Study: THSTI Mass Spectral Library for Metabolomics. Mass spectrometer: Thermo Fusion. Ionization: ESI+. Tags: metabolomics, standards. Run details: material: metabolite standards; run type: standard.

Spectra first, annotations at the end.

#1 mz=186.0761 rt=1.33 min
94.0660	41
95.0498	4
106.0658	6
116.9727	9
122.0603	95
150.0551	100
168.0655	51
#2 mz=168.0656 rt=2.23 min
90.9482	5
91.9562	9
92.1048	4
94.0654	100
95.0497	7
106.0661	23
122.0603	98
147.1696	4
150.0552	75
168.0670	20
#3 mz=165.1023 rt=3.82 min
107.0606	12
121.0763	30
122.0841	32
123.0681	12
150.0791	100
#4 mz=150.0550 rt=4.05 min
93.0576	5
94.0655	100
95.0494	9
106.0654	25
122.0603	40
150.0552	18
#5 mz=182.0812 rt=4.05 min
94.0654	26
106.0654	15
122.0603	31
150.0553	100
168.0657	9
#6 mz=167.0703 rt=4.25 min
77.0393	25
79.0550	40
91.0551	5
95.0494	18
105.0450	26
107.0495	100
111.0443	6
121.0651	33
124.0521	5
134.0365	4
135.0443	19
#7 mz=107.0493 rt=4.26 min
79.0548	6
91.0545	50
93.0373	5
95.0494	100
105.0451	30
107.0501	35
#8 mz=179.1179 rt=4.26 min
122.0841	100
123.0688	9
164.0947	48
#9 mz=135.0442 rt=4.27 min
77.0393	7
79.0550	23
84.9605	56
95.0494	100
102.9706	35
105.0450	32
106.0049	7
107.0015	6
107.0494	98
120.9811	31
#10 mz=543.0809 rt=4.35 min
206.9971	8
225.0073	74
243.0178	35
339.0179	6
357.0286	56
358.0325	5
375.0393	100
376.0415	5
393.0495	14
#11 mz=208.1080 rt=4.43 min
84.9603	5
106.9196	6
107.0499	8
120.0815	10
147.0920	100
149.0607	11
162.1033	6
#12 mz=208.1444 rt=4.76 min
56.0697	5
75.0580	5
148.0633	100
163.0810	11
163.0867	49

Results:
1 (186.0761): Ion C8H12NO4+, likely [M+H]+ of C8H11NO4; structure open.
Structure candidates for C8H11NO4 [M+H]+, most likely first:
  2,4,5-tris(hydroxymethyl)pyridin-3-ol, OCc1cnc(CO)c(O)c1CO (8%)
  Cc1ncc(CO)c(C(O)O)c1O (in silico) (5%)
  other (87%)
Fragment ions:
  94.0660 C6H8N+ loss of C2H4O4
  95.0498 C6H7O+ loss of C2H5NO3
  106.0658 C7H8N+ loss of CH4O4
  122.0603 C7H8NO+ loss of CH2O2 + H2O
  150.0551 C8H8NO2+ loss of 2 H2O
  168.0655 C8H10NO3+ loss of H2O
2 (168.0656): Ion C8H10NO3+, likely [M+H]+ of C8H9NO3; structure open. Class: Pyridines and derivatives.
Structure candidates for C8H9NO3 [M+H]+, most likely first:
  Pyridoxal, Cc1ncc(CO)c(C=O)c1O (14%)
  other (86%)
Fragment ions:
  94.0654 C6H8N+ loss of C2H2O3
  95.0497 C6H7O+ loss of C2H3NO2
  106.0661 C7H8N+ loss of CH2O3
  122.0603 C7H8NO+ loss of CH2O2
  150.0552 C8H8NO2+ loss of H2O
  168.0670 C8H10NO3+ precursor
3 (165.1023): Ion C9H13N2O+, likely [M+H]+ of C9H12N2O; structure open.
Structure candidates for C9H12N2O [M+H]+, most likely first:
  N-[4-(dimethylamino)phenyl]formamide, CN(C)c1ccc(NC=O)cc1 (24%)
  other (76%)
Fragment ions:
  107.0606 C6H7N2+ loss of C3H6O
  121.0763 C7H9N2+ loss of C2H4O
  122.0841 C7H10N2+•
  123.0681 C7H9NO+•
  150.0791 C8H10N2O+•
4 (150.0550): Composition C8H8NO2+; not identified further. Class: Pyridines and derivatives. Co-elutes with 5, which gives this ion as a fragment: possibly formed in the source.
Fragment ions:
  94.0655 C6H8N+ loss of C2O2
  95.0494 C6H7O+ loss of C2HNO
  106.0654 C7H8N+ loss of CO2
  122.0603 C7H8NO+ loss of CO
  150.0552 C8H8NO2+ precursor
5 (182.0812): Ion C9H12NO3+, likely [M+H]+ of C9H11NO3; structure open.
Structure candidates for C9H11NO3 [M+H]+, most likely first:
  3-hydroxy-5-(methoxymethyl)-2-methylpyridine-4-carbaldehyde, COCc1cnc(C)c(O)c1C=O (13%)
  1-methoxy-6-methyl-1,3-dihydrofuro[3,4-c]pyridin-7-ol, COC1OCc2cnc(C)c(O)c21 (7%)
  other (80%)
Fragment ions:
  94.0654 C6H8N+ loss of C3H4O3
  106.0654 C7H8N+ loss of C2H4O3
  122.0603 C7H8NO+ loss of C2H4O2
  150.0553 C8H8NO2+ loss of CH4O
  168.0657 C8H10NO3+ loss of CH2
6 (167.0703): Composition C9H11O3+; not identified further.
Fragment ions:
  77.0393 C6H5+ loss of C3H6O3
  79.0550 C6H7+ loss of C3H4O3
  91.0551 C7H7+ loss of C2H4O3
  95.0494 C6H7O+ loss of C3H4O2
  107.0495 C7H7O+ loss of C2H4O2
  111.0443 C6H7O2+ loss of C3H4O
  121.0651 C8H9O+ loss of CH2O2
  135.0443 C8H7O2+ loss of CH4O
7 (107.0493): Composition C7H7O+; not identified further.
Fragment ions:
  79.0548 C6H7+ loss of CO
8 (179.1179): Composition C10H15N2O+; not identified further. Class: Benzene and substituted derivatives.
Fragment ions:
  122.0841 C7H10N2+•
  164.0947 C9H12N2O+•
9 (135.0442): Composition C8H7O2+; not identified further.
Fragment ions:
  77.0393 C6H5+ loss of C2H2O2
  79.0550 C6H7+ loss of C2O2
  107.0494 C7H7O+ loss of CO
10 (543.0809): No annotation.
11 (208.1080): Ion C10H14N3O2+, likely [M+H]+ of C10H13N3O2; structure open.
Fragment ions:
  107.0499 C7H7O+
  120.0815 C8H10N+ loss of C2H4N2O2
  147.0920 C9H11N2+ loss of CH3NO2
  149.0607 C9H9O2+ loss of CH5N3
  162.1033 C9H12N3+ loss of CH2O2
12 (208.1444): Ion C11H18N3O+, likely [M+H]+ of C11H17N3O; structure open.
Fragment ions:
  148.0633 C8H8N2O+•
  163.0867 C9H11N2O+ loss of C2H7N
